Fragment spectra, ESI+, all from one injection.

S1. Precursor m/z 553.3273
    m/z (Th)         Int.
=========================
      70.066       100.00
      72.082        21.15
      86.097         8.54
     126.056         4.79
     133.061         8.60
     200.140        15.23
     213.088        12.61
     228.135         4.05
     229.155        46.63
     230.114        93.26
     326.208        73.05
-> Unassigned. Retention 4.7 min.

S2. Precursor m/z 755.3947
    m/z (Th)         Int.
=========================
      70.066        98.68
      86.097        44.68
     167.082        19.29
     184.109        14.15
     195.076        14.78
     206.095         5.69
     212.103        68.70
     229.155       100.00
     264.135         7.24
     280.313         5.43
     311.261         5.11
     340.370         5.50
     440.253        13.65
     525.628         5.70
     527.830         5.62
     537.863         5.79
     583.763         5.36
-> Ion C33H55N8O12+, likely [M+H]+ of C33H54N8O12; structure open. Class: Peptidomimetics. Estimated probability 0.97. Retention 4.7 min.
Possible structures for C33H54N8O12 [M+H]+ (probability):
  CCC(C)C(NC(=O)C1CCCN1C(=O)C(CC(N)=O)NC(=O)C1CCCN1C(=O)C(NC(=O)C(CC(=O)O)NC(=O)C(N)CO)C(C)CC)C(=O)O (in silico) (10%)
  not listed (90%)

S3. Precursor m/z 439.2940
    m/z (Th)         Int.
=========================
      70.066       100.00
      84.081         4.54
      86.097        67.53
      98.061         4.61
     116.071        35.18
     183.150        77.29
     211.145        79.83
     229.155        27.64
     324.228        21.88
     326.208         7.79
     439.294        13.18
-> Ion C22H39N4O5+, likely [M+H]+ of C22H38N4O5; structure open. Class: Polypeptides. Estimated probability 0.97. Retention 4.7 min.
Possible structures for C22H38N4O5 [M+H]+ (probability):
  CC(C)CC(N)C(=O)N1CCCC1C(=O)N1CCCC1C(=O)NC(CC(C)C)C(=O)O (4%)
  CCC(C)C(NC(=O)C1CCCN1C(=O)C1CCCN1C(=O)C(N)CC(C)C)C(=O)O (in silico) (4%)
  CCC(C)C(N)C(=O)N1CCCC1C(=O)N1CCCC1C(=O)NC(C(=O)O)C(C)CC (in silico) (3%)
  CCC(C)C(N)C(=O)N1CCCC1C(=O)N1CCCC1C(=O)NC(CC(C)C)C(=O)O (in silico) (3%)
  not listed (86%)

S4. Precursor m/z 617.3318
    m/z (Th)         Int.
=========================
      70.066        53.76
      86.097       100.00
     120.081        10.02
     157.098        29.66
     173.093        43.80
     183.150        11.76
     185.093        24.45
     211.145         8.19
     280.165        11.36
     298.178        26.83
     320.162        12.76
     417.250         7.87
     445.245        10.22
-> Ion C30H45N6O8+, likely [M+H]+ of C30H44N6O8; structure open. Class: Polypeptides. Estimated probability 0.99. Retention 4.8 min.
Possible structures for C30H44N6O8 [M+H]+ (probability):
  CCC(C)C(NC(=O)C1CCCN1C(=O)C(N)CO)C(=O)NC(Cc1ccccc1)C(=O)N1CCCC1C(=O)NCC(=O)O (in silico) (22%)
  not listed (78%)

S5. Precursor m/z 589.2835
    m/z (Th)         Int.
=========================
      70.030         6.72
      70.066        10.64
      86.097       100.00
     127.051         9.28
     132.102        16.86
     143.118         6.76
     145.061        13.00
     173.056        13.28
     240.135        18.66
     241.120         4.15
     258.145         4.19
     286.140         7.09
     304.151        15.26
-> Ion C24H41N6O11+, likely [M+H]+ of C24H40N6O11; structure open. Estimated probability 0.99. Retention 4.8 min.

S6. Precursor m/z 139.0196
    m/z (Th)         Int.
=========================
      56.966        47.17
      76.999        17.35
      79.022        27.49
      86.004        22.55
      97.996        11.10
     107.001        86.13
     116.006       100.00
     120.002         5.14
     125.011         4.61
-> No annotation. Retention 4.8 min.

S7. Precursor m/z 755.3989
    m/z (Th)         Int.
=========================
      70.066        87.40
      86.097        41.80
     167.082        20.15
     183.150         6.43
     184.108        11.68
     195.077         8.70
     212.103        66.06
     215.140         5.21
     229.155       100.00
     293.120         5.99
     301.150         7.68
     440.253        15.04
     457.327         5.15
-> Ion C33H55N8O12+, likely [M+H]+ of C33H54N8O12; structure open. Class: Peptidomimetics. Estimated probability 0.98. Retention 4.8 min.
Possible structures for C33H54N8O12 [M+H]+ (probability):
  CCC(C)C(NC(=O)C1CCCN1C(=O)C(CC(N)=O)NC(=O)C1CCCN1C(=O)C(NC(=O)C(CC(=O)O)NC(=O)C(N)CO)C(C)CC)C(=O)O (in silico) (10%)
  not listed (90%)

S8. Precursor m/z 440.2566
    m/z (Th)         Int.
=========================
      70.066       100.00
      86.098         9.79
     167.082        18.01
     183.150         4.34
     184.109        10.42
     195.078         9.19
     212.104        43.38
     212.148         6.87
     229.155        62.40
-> No annotation. Retention 4.9 min.

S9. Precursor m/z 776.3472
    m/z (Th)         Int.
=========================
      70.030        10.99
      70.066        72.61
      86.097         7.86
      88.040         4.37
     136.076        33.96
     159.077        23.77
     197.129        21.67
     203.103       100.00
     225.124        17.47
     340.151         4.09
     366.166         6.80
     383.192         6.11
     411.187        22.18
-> Ion formula C35H50N7O13+; adduct and structure open. Class: Polypeptides. Estimated probability 0.96. Retention 5.1 min.

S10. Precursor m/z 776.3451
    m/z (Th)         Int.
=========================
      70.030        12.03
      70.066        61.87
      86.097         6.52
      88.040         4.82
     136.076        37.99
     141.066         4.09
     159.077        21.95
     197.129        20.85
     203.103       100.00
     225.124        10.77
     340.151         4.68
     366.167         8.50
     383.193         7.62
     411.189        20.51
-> Ion formula C35H50N7O13+; adduct and structure open. Class: Polypeptides. Estimated probability 0.96. Retention 5.1 min.

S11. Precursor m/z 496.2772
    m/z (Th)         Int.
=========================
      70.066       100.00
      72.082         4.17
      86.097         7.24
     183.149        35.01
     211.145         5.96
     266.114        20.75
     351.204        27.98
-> Ion C23H38N5O7+, likely [M+H]+ of C23H37N5O7; structure open. Class: Polypeptides. Estimated probability 0.94. Retention 5.2 min.
Possible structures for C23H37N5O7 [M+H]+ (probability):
  CCC(C)C(NC(=O)C1CCCN1C(=O)CNC(=O)C1CCC(=O)N1)C(=O)NC(C(=O)O)C(C)C (in silico) (8%)
  CC(C)CC(NC(=O)C1CCCN1C(=O)CNC(=O)C1CCC(=O)N1)C(=O)NC(C(=O)O)C(C)C (in silico) (6%)
  not listed (86%)

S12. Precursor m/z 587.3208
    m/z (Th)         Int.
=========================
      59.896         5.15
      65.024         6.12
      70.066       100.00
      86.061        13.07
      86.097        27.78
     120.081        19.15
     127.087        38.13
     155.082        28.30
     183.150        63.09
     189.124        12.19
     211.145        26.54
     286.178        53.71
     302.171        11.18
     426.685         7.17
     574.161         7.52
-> Ion C29H43N6O7+, likely [M+H]+ of C29H42N6O7; structure open. Class: Polypeptides. Estimated probability 0.99. Retention 5.2 min.
Possible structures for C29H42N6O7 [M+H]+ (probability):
  CC(C)CC(NC(=O)C1CCCN1C(=O)C(Cc1ccccc1)NC(=O)C1CCCN1C(=O)CN)C(=O)NCC(=O)O (in silico) (18%)
  not listed (82%)

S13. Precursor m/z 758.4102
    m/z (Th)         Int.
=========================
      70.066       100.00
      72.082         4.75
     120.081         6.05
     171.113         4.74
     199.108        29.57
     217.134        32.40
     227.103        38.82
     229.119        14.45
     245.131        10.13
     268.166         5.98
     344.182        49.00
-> Ion formula C37H56N7O10+; adduct and structure open. Class: Carboxylic acids and derivatives. Estimated probability 0.99. Retention 5.5 min.

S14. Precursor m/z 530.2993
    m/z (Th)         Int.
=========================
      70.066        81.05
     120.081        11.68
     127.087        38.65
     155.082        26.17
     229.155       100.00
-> Ion C27H40N5O6+, likely [M+H]+ of C27H39N5O6; structure open. Class: Polypeptides. Estimated probability 0.99. Retention 5.5 min.
Possible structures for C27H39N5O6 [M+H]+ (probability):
  CCC(C)C(NC(=O)C1CCCN1C(=O)C(Cc1ccccc1)NC(=O)C1CCCN1C(=O)CN)C(=O)O (49%)
  CC(C)CC(NC(=O)C1CCCN1C(=O)C(Cc1ccccc1)NC(=O)C1CCCN1C(=O)CN)C(=O)O (21%)
  not listed (30%)

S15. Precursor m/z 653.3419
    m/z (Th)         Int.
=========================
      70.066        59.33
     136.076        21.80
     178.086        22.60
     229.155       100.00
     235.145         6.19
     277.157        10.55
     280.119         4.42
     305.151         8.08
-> Ion C31H49N4O11+, likely [M+H]+ of C31H48N4O11; structure open. Class: Carboxylic acids and derivatives. Estimated probability 0.99. Retention 5.7 min.
Possible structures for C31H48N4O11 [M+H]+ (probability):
  CC(C)CC(NC(=O)C1CCCN1C(=O)C(NC(=O)C(Cc1ccc(O)cc1)NCC(=O)C(O)C(O)C(O)CO)C(C)C)C(=O)O (in silico) (13%)
  CCC(C)C(NC(=O)C1CCCN1C(=O)C(NC(=O)C(Cc1ccc(O)cc1)NCC(=O)C(O)C(O)C(O)CO)C(C)C)C(=O)O (in silico) (7%)
  not listed (80%)

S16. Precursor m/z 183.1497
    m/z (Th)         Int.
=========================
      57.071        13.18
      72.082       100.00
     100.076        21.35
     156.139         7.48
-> Ion formula C10H19N2O+; adduct and structure open. Estimated probability 1.00. Retention 5.9 min.

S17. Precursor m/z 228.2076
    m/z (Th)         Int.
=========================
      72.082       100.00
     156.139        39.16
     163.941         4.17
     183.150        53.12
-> Ion formula C12H26N3O+; adduct and structure open. Estimated probability 0.92. Retention 5.9 min.

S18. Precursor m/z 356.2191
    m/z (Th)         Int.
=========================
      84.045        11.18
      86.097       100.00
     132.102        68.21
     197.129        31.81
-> Ion formula C17H30N3O5+; adduct and structure open. Estimated probability 1.00. Retention 5.9 min.

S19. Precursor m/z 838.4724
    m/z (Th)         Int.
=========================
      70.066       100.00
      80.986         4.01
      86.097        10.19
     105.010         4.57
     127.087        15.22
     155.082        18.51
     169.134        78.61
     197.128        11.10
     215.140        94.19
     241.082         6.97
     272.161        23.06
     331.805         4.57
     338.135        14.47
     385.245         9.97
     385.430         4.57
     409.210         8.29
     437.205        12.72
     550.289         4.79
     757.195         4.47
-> Ion C38H64N9O12+, likely [M+NH4]+ of C38H60N8O12; structure open. Estimated probability 0.94. Retention 6.1 min.
Possible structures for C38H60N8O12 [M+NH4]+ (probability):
  CC(C)CC(NC(=O)C(NC(=O)C1CCCN1C(=O)C(CCC(=O)O)NC(=O)C1CCC(=O)N1)C(C)C)C(=O)NCC(=O)N1CCCC1C(=O)NC(C(=O)O)C(C)C (in silico) (21%)
  not listed (79%)

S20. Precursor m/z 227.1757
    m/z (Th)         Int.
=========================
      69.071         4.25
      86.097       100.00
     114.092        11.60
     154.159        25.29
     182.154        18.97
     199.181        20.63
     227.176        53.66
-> Ion formula C12H23N2O2+; adduct and structure open. Class: Carboxylic acids and derivatives. May be an in-source fragment. Estimated probability 1.00. Retention 6.1 min.

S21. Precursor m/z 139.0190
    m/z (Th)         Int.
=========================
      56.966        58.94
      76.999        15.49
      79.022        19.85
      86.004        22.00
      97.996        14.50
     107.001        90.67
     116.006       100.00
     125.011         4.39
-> Not annotated. Retention 6.5 min.

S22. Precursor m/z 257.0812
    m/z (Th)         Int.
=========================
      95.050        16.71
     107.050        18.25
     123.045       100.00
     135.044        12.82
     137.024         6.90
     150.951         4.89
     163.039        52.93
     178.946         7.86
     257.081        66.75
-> [M+H]+ of Dihydrodaidzein (C15H12O4); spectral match. O=C1c2ccc(O)cc2OCC1c1ccc(O)cc1. Belongs to Phenylpropanoids and polyketides / Isoflavonoids. Retention 6.9 min.

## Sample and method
Mass spectrometer: Q Exactive
Study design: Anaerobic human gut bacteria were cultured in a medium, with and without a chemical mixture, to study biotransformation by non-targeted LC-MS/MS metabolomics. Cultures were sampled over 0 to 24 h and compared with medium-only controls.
Sample metadata: run type: medium control; time: 0 h; extract: methanol-water 1:1; treatment: chemical mixture added; method: C18 reverse phase, positive ESI, Q Exactive
Project: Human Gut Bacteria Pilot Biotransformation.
Keywords: biotransformation, hamburger
Repository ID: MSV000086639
